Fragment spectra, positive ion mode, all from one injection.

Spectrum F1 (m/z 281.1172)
weak [below 5%] at m/z 81.0698 [C6H9+] 91.0539 91.0601 105.0698 [C8H9+ (C10H8O3 lost)] 159.0806.
medium [5-30%] at m/z 79.0542 [C6H7+] 133.0648 [C9H9O+ (C9H8O2 lost)] 145.0648 [C10H9O+ (C8H8O2 lost)] 161.0596 [C10H9O2+ (C8H8O lost)] 187.0754 [C12H11O2+ (C6H6O lost)] 239.1062 [C16H15O2+ (C2H2O lost)] 263.1066 [C18H15O2+ (H2O lost)].
strong [above 30% of base peak] at m/z 107.0491 [C7H7O+ (C11H10O2 lost)] 281.1172 [C18H17O3+ precursor].
Assignment: Ion formula C18H17O3+; adduct and structure open. Estimated probability 1.00. RT = 264 s

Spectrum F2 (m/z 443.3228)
medium [5-30%] at m/z 55.0544 [C4H7+] 69.0698 [C5H9+] 70.0652 [C4H8N+] 84.0807 [C5H10N+] 136.0755 [C8H10NO+] 185.1648 [C10H21N2O+] 213.1594 [C11H21N2O2+] 217.1553 [C10H21N2O3+] 231.1703 [C11H23N2O3+] 312.2282 [C16H30N3O3+ (C6H13NO2 lost)] 313.1085 425.2074.
strong [above 30% of base peak] at m/z 72.0807 [C4H10N+] 86.0964 [C5H12N+].
Assignment: Ion C22H43N4O5+, likely [M+H]+ of C22H42N4O5; structure open. Estimated probability 0.98. RT = 265 s

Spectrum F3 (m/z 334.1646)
weak [below 5%] at m/z 93.0698 [C7H9+] 179.0700 [C10H11O3+ (C8H13NO2 lost)] 221.0960 334.1693.
medium [5-30%] at m/z 105.0699 [C8H9+] 145.0648 [C10H9O+ (C8H15NO4 lost)] 161.0597 [C10H9O2+ (C8H15NO3 lost)] 187.0751 [C12H11O2+ (C6H13NO3 lost)] 205.0856 [C12H13O3+ (C6H11NO2 lost)] 239.1061 [C16H15O2+ (C2H9NO3 lost)] 263.1054 [C18H15O2+ (H9NO3 lost)].
strong [above 30% of base peak] at m/z 107.0490 [C7H7O+] 133.0647 [C9H9O+] 281.1169 [C18H17O3+ (2 H2O + NH3 lost)].
Assignment: Ion C18H24NO5+, likely [M+NH4]+ of C18H20O5; structure open. Estimated probability 0.99. RT = 266 s

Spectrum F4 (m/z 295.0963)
weak [below 5%] at m/z 81.0697 [C6H9+] 145.0647 [C10H9O+ (C8H6O3 lost)] 179.0857 [C14H11+ (C4H4O4 lost)] 210.0671 239.1055 [C16H15O2+ (C2O2 lost)].
medium [5-30%] at m/z 107.0491 [C7H7O+ (C11H8O3 lost)] 173.0596 [C11H9O2+ (C7H6O2 lost)] 207.0805 [C15H11O+ (C3H4O3 lost)] 221.0960 [C16H13O+ (C2H2O3 lost)] 225.0907 [C15H13O2+ (C3H2O2 lost)] 249.0912 [C17H13O2+ (CH2O2 lost)] 277.0856 [C18H13O3+ (H2O lost)].
strong [above 30% of base peak] at m/z 267.1012 [C17H15O3+ (CO lost)] 295.0963 [C18H15O4+ precursor].
Assignment: Ion formula C18H15O4+; adduct and structure open. Estimated probability 1.00. RT = 268 s

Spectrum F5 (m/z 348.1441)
weak [below 5%] at m/z 145.0646 173.0599 179.0853 210.0679 277.0857 [C18H13O3+ (H9NO3 lost)] 285.1120.
medium [5-30%] at m/z 107.0490 [C7H7O+] 207.0803 [C15H11O+ (C3H11NO5 lost)] 221.0960 [C16H13O+ (C2H9NO5 lost)] 225.0910 [C15H13O2+ (C3H9NO4 lost)] 249.0907 [C17H13O2+ (CH9NO4 lost)] 313.1067 [C18H17O5+ (H2O + NH3 lost)].
strong [above 30% of base peak] at m/z 267.1013 [C17H15O3+ (CH7NO3 lost)] 295.0963 [C18H15O4+ (2 H2O + NH3 lost)].
Assignment: Ion formula C18H22NO6+; adduct and structure open. Estimated probability 0.99. RT = 269 s

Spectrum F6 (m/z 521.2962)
weak [below 5%] at m/z 69.0699 [C5H9+] 215.1391 [C10H19N2O3+].
medium [5-30%] at m/z 84.0443 [C4H6NO+] 102.0549 [C4H8NO2+] 120.0807 [C8H10N+] 166.0862 [C9H12NO2+] 199.1804 [C11H23N2O+] 227.1753 [C12H23N2O2+] 231.1124 [C13H15N2O2+] 243.1333 [C11H19N2O4+] 277.1183 [C14H17N2O4+] 295.1286 [C14H19N2O5+] 356.2172 [C17H30N3O5+ (C9H11NO2 lost)].
strong [above 30% of base peak] at m/z 86.0963 [C5H12N+].
Assignment: Ion C26H41N4O7+, likely [M+H]+ of C26H40N4O7; structure open. Estimated probability 1.00. RT = 269 s.
Structure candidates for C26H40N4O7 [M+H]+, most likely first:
CCC(C)C(N)C(=O)NC(C(=O)NC(CCC(=O)O)C(=O)NC(Cc1ccccc1)C(=O)O)C(C)CC (in silico) (11%)
CCC(C)C(N)C(=O)NC(CC(C)C)C(=O)NC(CCC(=O)O)C(=O)NC(Cc1ccccc1)C(=O)O (in silico) (4%)
CCC(C)C(NC(=O)C(N)CC(C)C)C(=O)NC(CCC(=O)O)C(=O)NC(Cc1ccccc1)C(=O)O (in silico) (4%)
none of these (81%)

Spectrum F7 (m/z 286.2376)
weak [below 5%] at m/z 58.0653 [C3H8N+] 67.0542 [C5H7+] 69.0699 [C5H9+] 83.0855 [C6H11+] 109.1007 [C8H13+ (C8H19NO3 lost)] 268.1544.
medium [5-30%] at m/z 55.0544 [C4H7+] 70.0651 [C4H8N+] 81.0699 [C6H9+] 95.0855 [C7H11+ (C9H21NO3 lost)] 130.0648 250.2162 [C16H28NO+ (2 H2O lost)].
strong [above 30% of base peak] at m/z 268.2269 [C16H30NO2+ (H2O lost)] 286.2373 [C16H32NO3+ precursor].
Assignment: Ion C16H32NO3+, likely [M+H]+ of C16H31NO3; structure open. Estimated probability 0.96. RT = 269 s.
Structure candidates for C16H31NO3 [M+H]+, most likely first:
CC1NC(CCCCCCCCCC(=O)O)CCC1O (in silico) (19%)
none of these (81%)

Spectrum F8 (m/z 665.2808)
medium [5-30%] at m/z 86.0965 [C5H12N+] 122.0598 [C7H8NO+] 140.0705 [C7H10NO2+] 146.0600 [C9H8NO+] 174.0547 [C10H8NO2+] 285.1236 [C16H17N2O3+] 313.1168 [C17H17N2O4+] 345.1433 [C18H21N2O5+] 415.1526 416.1599 [C24H22N3O4+] 474.1660 [C26H24N3O6+ (C8H17NO4 lost)].
strong [above 30% of base peak] at m/z 204.0659 [C11H10NO3+] 303.1332 [C16H19N2O4+] 615.2442 [C33H35N4O8+ (CH6O2 lost)].
Assignment: Ion C34H41N4O10+, likely [M+H]+ of C34H40N4O10; structure open. Class: Tetrapyrroles and derivatives. Estimated probability 0.97. RT = 270 s

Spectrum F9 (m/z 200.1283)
medium [5-30%] at m/z 55.9346 74.0964 [C4H12N+ (C6H6O3 lost)] 85.0649 [C5H9O+ (C5H9NO2 lost)] 90.9476 100.0755 [C5H10NO+ (C5H8O2 lost)] 125.9605 128.9508 153.9556 176.9716 200.1279 [C10H18NO3+ precursor].
strong [above 30% of base peak] at m/z 57.0700 [C4H9+ (C6H9NO3 lost)] 70.0651 [C4H8N+ (C6H10O3 lost)] 116.0705 [C5H10NO2+ (C5H8O lost)] 146.9610.
Assignment: Ion C10H18NO3+, likely [M+H]+ of C10H17NO3; structure open. Class: Carboxylic acids and derivatives. Estimated probability 0.98. RT = 271 s.
Structure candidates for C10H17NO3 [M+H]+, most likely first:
1-(3-methylbutanoyl)pyrrolidine-2-carboxylic acid, CC(C)CC(=O)N1CCCC1C(=O)O (23%)
1-(2-methylbutanoyl)pyrrolidine-2-carboxylic acid, CCC(C)C(=O)N1CCCC1C(=O)O (5%)
1-pentanoylpyrrolidine-2-carboxylic acid, CCCCC(=O)N1CCCC1C(=O)O (in silico) (3%)
none of these (69%)

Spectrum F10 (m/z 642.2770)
medium [5-30%] at m/z 70.0652 [C4H8N+] 72.0807 [C4H10N+] 74.0599 [C3H8NO+] 86.0963 [C5H12N+] 119.0493 [C8H7O+] 146.0598 [C9H8NO+] 159.0920 [C10H11N2+] 188.0705 [C11H10NO2+] 205.0967 [C11H13N2O2+] 306.1451 [C15H20N3O4+] 319.1285 [C16H19N2O5+] 337.1405 [C16H21N2O6+] 606.2540 [C31H36N5O8+ (2 H2O lost)].
strong [above 30% of base peak] at m/z 136.0757 [C8H10NO+].
Assignment: Ion C31H40N5O10+, likely [M+H]+ of C31H39N5O10; structure open. Class: Carboxylic acids and derivatives. Estimated probability 0.98. RT = 272 s.
Structure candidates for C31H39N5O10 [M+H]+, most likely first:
CC(O)C(=O)NC(C(=O)NC(Cc1ccc(O)cc1)C(=O)NC(C(=O)NC(Cc1c[nH]c2ccccc12)C(=O)O)C(C)O)C(C)O (in silico) (21%)
none of these (79%)

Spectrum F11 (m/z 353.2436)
weak [below 5%] at m/z 93.0698 95.0601 95.0853 96.0678 109.0759 [C6H9N2+] 177.1386 [C11H17N2+ (C8H16O4 lost)] 219.1497 261.2330 273.2325 [C18H29N2+ (CH4O4 lost)] 307.2375.
medium [5-30%] at m/z 289.2274 [C18H29N2O+ (CH2O2 + H2O lost)] 317.2222 [C19H29N2O2+ (2 H2O lost)].
strong [above 30% of base peak] at m/z 335.2325 [C19H31N2O3+ (H2O lost)] 353.2430 [C19H33N2O4+ precursor].
Assignment: Ion C19H33N2O4+, likely [M+H]+ of C19H32N2O4; structure open. Estimated probability 0.71. RT = 273 s

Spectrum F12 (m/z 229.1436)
medium [5-30%] at m/z 67.0543 [C5H7+ (C7H14O4 lost)] 69.0698 [C5H9+ (C7H12O4 lost)] 79.0542 [C6H7+ (C6H14O4 lost)] 97.0648 [C6H9O+ (C6H12O3 lost)] 105.0699 [C8H9+ (C4H12O4 lost)] 119.0855 [C9H11+ (C3H10O4 lost)] 121.1012 [C9H13+ (C3H8O4 lost)] 123.1167 [C9H15+ (C3H6O4 lost)] 157.1012 [C12H13+ (H8O4 lost)] 175.1118 [C12H15O+ (3 H2O lost)].
strong [above 30% of base peak] at m/z 81.0698 [C6H9+ (C6H12O4 lost)] 147.1168 [C11H15+ (CH6O4 lost)] 165.1274 [C11H17O+ (CH2O2 + H2O lost)] 229.1431 [C12H21O4+ precursor].
Assignment: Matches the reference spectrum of FA 12:2;O2: C12H20O4, ion [M+H]+. Only the carbons, unsaturation and extra oxygens of the chain are known. RT = 273 s

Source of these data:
Species: Mus musculus
Instrument: Q Exactive
Sample: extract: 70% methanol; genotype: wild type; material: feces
Study: BAAT knockout mouse metabolome
Keywords: Mouse, bile acid, BAAT
